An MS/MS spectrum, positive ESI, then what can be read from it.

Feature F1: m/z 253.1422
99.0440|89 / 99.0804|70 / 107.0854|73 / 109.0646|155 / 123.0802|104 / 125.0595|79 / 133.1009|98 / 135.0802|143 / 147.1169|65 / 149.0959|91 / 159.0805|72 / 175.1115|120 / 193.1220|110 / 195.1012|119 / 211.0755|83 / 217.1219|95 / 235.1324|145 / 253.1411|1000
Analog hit: artemisinin | CC1CCC2C(C)C(=O)OC3OC4(C)CCC1C32OO4 | [M+H-H2O]+ | delta -12.0000 | -C. That gives C14H21O4+. The link is tentative. It comes off at 2.6 min.
Peak formulas, by exact mass: 253.1411: precursor; 235.1324: C14H19O3+ (H2O lost); 217.1219: C14H17O2+ (2 H2O lost); 195.1012: C11H15O3+ (C3H6O lost); 193.1220: C12H17O2+ (C2H4O2 lost); 175.1115: C12H15O+ (C2H6O3 lost); 159.0805: C11H11O+ (C3H10O3 lost); 149.0959: C10H13O+; 147.1169: C11H15+; 133.1009: C10H13+; 125.0595: C7H9O2+; 109.0646: C7H9O+; 107.0854: C8H11+; 99.0440: C5H7O2+

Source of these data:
Species named by the depositors: Homo sapiens
Mass spectrometer: Q Exactive
Setting: house
Material: surface swab
Extract: ethanol
Data set: Homechem LCMS data
Tags: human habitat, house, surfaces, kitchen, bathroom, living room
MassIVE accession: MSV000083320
